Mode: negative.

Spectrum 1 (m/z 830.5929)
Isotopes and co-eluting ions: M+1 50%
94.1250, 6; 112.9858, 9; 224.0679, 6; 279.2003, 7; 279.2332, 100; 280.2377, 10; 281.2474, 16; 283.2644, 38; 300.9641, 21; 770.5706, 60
PC 36:2, C44H84NO8P, [M+HCOO]-; phosphatidylcholine by its class-specific fragments. Sum composition; the individual chains are not resolved. It comes off at 763 s. Energy setting: 28.
Assigned peaks: 770.5706 C43H81NO8P- (loss of C2H4O2); 283.2644 C18H35O2-; 279.2332 C18H31O2-

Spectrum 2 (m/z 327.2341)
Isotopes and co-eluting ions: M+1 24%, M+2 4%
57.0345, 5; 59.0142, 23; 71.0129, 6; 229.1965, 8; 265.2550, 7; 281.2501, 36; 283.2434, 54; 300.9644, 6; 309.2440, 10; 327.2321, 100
Ion formula C22H31O2-; adduct and structure open. Likely class: Fatty Acyls. May be an in-source fragment. (p = 0.99). It comes off at 675 s. Energy setting: 28.
Assigned peaks: 327.2321 C22H31O2- (precursor); 283.2434 C21H31- (loss of CO2); 229.1965 C17H25- (loss of C5H6O2); 59.0142 C2H3O2-; 57.0345 C3H5O-

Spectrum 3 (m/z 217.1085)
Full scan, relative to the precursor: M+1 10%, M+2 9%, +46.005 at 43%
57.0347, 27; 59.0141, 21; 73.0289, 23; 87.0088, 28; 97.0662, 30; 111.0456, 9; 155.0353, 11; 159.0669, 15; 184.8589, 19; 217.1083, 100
Ion formula C10H17O5-; adduct and structure open. (p = 0.99). It comes off at 668 s. Energy setting: 28.
Assigned peaks: 217.1083 C10H17O5- (precursor); 159.0669 C7H11O4- (loss of C3H6O); 155.0353 C7H7O4- (loss of C3H10O); 111.0456 C6H7O2- (loss of C4H10O3); 97.0662 C6H9O- (loss of C4H8O4); 87.0088 C3H3O3- (loss of C7H14O2); 73.0289 C3H5O2- (loss of C7H12O3); 59.0141 C2H3O2- (loss of C8H14O3); 57.0347 C3H5O- (loss of C7H12O4)

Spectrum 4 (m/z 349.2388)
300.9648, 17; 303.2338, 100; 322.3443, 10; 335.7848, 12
Ion formula C21H33O4-; adduct and structure open. (p = 1.00). It comes off at 891 s. Energy setting: 28.
Assigned peaks: 303.2338 C20H31O2- (loss of CH2O2)

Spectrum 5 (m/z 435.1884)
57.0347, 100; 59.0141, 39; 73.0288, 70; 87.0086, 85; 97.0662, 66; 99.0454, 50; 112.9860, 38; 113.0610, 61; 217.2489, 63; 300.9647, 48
Ion formula C19H31O11-; adduct and structure open. Another ion of the same compound would help confirm this. (p = 0.94). It comes off at 735 s. Energy setting: 28.
Assigned peaks: 113.0610 C6H9O2-; 99.0454 C5H7O2-; 97.0662 C6H9O-; 87.0086 C3H3O3-; 73.0288 C3H5O2-; 59.0141 C2H3O2-; 57.0347 C3H5O-

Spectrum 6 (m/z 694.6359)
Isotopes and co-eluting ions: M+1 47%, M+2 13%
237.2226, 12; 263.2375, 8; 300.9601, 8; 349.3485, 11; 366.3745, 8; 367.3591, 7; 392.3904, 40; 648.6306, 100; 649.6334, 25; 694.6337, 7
Ion formula C43H84NO5-; adduct and structure open. Likely class: Sphingolipids. (p = 1.00). It comes off at 576 s. Energy setting: 28.
Assigned peaks: 694.6337 C43H84NO5- (precursor); 648.6306 C42H82NO3- (loss of CH2O2); 392.3904 C26H50NO-; 367.3591 C24H47O2-; 366.3745 C24H48NO-; 349.3485 C24H45O-; 263.2375 C18H31O-; 237.2226 C16H29O-

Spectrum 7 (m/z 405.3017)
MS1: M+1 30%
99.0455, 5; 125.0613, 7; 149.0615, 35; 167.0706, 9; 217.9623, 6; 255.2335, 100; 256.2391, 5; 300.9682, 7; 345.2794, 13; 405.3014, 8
Ion formula C25H41O4-; adduct and structure open. (p = 0.99). It comes off at 599 s. Energy setting: 28.
Assigned peaks: 405.3014 C25H41O4- (precursor); 345.2794 C23H37O2- (loss of C2H4O2); 255.2335 C16H31O2- (loss of C9H10O2); 149.0615 C9H9O2-; 125.0613 C7H9O2-; 99.0455 C5H7O2-

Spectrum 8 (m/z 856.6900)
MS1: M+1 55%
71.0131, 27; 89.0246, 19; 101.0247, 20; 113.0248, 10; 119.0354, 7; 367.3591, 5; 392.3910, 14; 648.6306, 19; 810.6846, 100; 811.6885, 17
Ion formula C49H94NO10-; adduct and structure open. (p = 0.99). It comes off at 564 s. Energy setting: 28.
Assigned peaks: 810.6846 C48H92NO8- (loss of CH2O2); 648.6306 C42H82NO3-; 392.3910 C26H50NO-; 367.3591 C24H47O2-; 119.0354 C4H7O4-; 113.0248 C5H5O3-; 101.0247 C4H5O3-; 89.0246 C3H5O3-; 71.0131 C3H3O2-

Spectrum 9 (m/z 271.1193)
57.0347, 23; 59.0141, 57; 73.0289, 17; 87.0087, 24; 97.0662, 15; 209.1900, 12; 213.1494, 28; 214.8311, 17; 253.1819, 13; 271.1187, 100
Ion formula C13H19O6-; adduct and structure open. (p = 0.98). It comes off at 720 s. Energy setting: 28.
Assigned peaks: 271.1187 C13H19O6- (precursor); 97.0662 C6H9O- (loss of C7H10O5); 87.0087 C3H3O3- (loss of C10H16O3); 73.0289 C3H5O2- (loss of C10H14O4); 59.0141 C2H3O2-; 57.0347 C3H5O-

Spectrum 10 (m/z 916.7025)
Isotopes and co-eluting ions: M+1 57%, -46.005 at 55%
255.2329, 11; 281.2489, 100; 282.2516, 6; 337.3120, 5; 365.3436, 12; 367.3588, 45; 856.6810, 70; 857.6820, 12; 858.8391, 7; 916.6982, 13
Lipid: PC 18:1_24:0 (C50H98NO8P, [M+HCOO]-). It comes off at 569 s. Energy setting: 28.
Assigned peaks: 916.6982 C51H99NO10P- (precursor); 856.6810 C49H95NO8P- (loss of C2H4O2); 367.3588 C24H47O2-; 365.3436 C24H45O2-; 337.3120 C22H41O2-; 281.2489 C18H33O2-; 255.2329 C16H31O2-

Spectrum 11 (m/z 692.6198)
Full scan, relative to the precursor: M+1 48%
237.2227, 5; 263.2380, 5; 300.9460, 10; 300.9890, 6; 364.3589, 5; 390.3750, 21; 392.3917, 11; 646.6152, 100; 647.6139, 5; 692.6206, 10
Ion formula C43H82NO5-; adduct and structure open. Likely class: Sphingolipids. (p = 1.00). It comes off at 567 s. Energy setting: 28.
Assigned peaks: 692.6206 C43H82NO5- (precursor); 646.6152 C42H80NO3- (loss of CH2O2); 392.3917 C26H50NO-; 390.3750 C26H48NO-; 364.3589 C24H46NO-; 263.2380 C18H31O-; 237.2227 C16H29O-

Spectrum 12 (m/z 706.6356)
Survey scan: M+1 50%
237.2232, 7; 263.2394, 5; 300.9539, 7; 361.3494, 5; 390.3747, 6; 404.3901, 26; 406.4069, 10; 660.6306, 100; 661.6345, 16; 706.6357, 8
Ion formula C44H84NO5-; adduct and structure open. Likely class: Sphingolipids. (p = 1.00). It comes off at 568 s. Energy setting: 28.
Assigned peaks: 706.6357 C44H84NO5- (precursor); 660.6306 C43H82NO3- (loss of CH2O2); 406.4069 C27H52NO-; 404.3901 C27H50NO-; 390.3747 C26H48NO-; 361.3494 C25H45O-; 263.2394 C18H31O-; 237.2232 C16H29O-

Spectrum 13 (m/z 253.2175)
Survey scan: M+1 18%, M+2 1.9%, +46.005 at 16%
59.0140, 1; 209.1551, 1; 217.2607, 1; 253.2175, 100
Ion formula C16H29O2-; adduct and structure open. (p = 0.94). It comes off at 895 s. Energy setting: 28.
Assigned peaks: 253.2175 C16H29O2- (precursor); 209.1551 C13H21O2- (loss of C3H8); 59.0140 C2H3O2- (loss of C14H26)

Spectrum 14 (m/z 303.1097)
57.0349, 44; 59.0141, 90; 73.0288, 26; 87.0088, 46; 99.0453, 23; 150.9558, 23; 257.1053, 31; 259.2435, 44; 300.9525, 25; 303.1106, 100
Ion formula C13H19O8-; adduct and structure open. Another ion of the same compound would help confirm this. (p = 0.94). It comes off at 673 s. Energy setting: 28.
Assigned peaks: 303.1106 C13H19O8- (precursor); 99.0453 C5H7O2-; 87.0088 C3H3O3-; 73.0288 C3H5O2-; 59.0141 C2H3O2-; 57.0349 C3H5O-

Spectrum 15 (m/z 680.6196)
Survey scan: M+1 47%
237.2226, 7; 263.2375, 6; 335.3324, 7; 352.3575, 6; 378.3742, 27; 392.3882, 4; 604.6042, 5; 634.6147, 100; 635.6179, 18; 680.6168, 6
Ion formula C42H82NO5-; adduct and structure open. Likely class: Sphingolipids. (p = 1.00). It comes off at 573 s. Energy setting: 28.
Assigned peaks: 680.6168 C42H82NO5- (precursor); 634.6147 C41H80NO3- (loss of CH2O2); 604.6042 C40H78NO2- (loss of C2H4O3); 378.3742 C25H48NO-; 335.3324 C23H43O-; 263.2375 C18H31O-; 237.2226 C16H29O-

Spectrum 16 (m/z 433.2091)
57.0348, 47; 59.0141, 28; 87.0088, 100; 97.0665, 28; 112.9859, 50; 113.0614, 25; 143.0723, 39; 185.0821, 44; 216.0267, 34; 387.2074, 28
Ion formula C20H33O10-; adduct and structure open. (p = 0.93). It comes off at 737 s. Energy setting: 28.
Assigned peaks: 185.0821 C9H13O4-; 143.0723 C7H11O3-; 113.0614 C6H9O2-; 97.0665 C6H9O-; 87.0088 C3H3O3-; 59.0141 C2H3O2-; 57.0348 C3H5O-

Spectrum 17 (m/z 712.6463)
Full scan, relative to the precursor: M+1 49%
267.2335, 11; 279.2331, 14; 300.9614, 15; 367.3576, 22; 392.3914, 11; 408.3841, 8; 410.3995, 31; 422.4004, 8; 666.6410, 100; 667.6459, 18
Ion formula C43H86NO6-; adduct and structure open. Likely class: Sphingolipids. (p = 1.00). It comes off at 572 s. Energy setting: 28.
Assigned peaks: 666.6410 C42H84NO4- (loss of CH2O2); 422.4004 C27H52NO2-; 410.3995 C26H52NO2-; 408.3841 C26H50NO2-; 392.3914 C26H50NO-; 367.3576 C24H47O2-; 279.2331 C18H31O2-; 267.2335 C17H31O2-

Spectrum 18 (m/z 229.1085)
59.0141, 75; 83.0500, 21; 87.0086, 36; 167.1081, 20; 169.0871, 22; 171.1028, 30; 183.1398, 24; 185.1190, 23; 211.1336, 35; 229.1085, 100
Ion formula C11H17O5-; adduct and structure open. (p = 0.98). It comes off at 643 s. Energy setting: 28.
Assigned peaks: 229.1085 C11H17O5- (precursor); 185.1190 C10H17O3- (loss of CO2); 171.1028 C9H15O3- (loss of C2H2O2); 169.0871 C9H13O3- (loss of C2H4O2); 167.1081 C10H15O2- (loss of CH2O3); 87.0086 C3H3O3- (loss of C8H14O2); 83.0500 C5H7O- (loss of C6H10O4); 59.0141 C2H3O2- (loss of C9H14O3)

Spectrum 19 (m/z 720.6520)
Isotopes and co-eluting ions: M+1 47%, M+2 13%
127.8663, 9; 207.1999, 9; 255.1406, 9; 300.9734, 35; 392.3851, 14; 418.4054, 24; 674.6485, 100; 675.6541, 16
Ion formula C45H86NO5-; adduct and structure open. Likely class: Sphingolipids. (p = 1.00). It comes off at 574 s. Energy setting: 28.
Assigned peaks: 674.6485 C44H84NO3- (loss of CH2O2); 418.4054 C28H52NO-

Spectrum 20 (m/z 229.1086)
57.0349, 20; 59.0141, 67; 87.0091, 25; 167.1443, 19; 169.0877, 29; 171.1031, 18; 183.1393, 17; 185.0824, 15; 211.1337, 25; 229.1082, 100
Ion formula C11H17O5-; adduct and structure open. (p = 0.98). It comes off at 694 s. Energy setting: 28.
Assigned peaks: 229.1082 C11H17O5- (precursor); 185.0824 C9H13O4- (loss of C2H4O); 171.1031 C9H15O3- (loss of C2H2O2); 169.0877 C9H13O3- (loss of C2H4O2); 87.0091 C3H3O3- (loss of C8H14O2); 59.0141 C2H3O2- (loss of C9H14O3); 57.0349 C3H5O- (loss of C8H12O4)

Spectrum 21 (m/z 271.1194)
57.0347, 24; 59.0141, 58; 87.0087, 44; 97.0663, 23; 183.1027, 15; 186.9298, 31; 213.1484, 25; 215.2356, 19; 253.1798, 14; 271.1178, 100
Ion formula C13H19O6-; adduct and structure open. (p = 1.00). It comes off at 745 s. Energy setting: 28.
Assigned peaks: 271.1178 C13H19O6- (precursor); 183.1027 C10H15O3- (loss of C3H4O3); 97.0663 C6H9O- (loss of C7H10O5); 87.0087 C3H3O3- (loss of C10H16O3); 59.0141 C2H3O2-; 57.0347 C3H5O-

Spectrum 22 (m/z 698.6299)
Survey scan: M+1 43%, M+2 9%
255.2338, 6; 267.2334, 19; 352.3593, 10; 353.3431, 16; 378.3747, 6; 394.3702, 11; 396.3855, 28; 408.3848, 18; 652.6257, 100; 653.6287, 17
Ion formula C42H84NO6-; adduct and structure open. Likely class: Sphingolipids. (p = 1.00). It comes off at 566 s. Energy setting: 28.
Assigned peaks: 652.6257 C41H82NO4- (loss of CH2O2); 408.3848 C26H50NO2-; 396.3855 C25H50NO2-; 394.3702 C25H48NO2-; 378.3747 C25H48NO-; 353.3431 C23H45O2-; 352.3593 C23H46NO-; 267.2334 C17H31O2-; 255.2338 C16H31O2-

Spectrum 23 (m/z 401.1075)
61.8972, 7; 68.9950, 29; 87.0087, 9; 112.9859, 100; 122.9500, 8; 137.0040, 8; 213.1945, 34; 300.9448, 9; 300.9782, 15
Ion formula C15H20F3O9-; adduct and structure open. Another ion of the same compound would help confirm this. (p = 0.92). It comes off at 848 s. Energy setting: 28.
Assigned peaks: 112.9859 C2F3O2-; 87.0087 C3H3O3-; 68.9950 CF3-

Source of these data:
Organism or sample type: Mus musculus
Instrument: Thermo Q Exactive HF hybrid Orbitrap
Sample: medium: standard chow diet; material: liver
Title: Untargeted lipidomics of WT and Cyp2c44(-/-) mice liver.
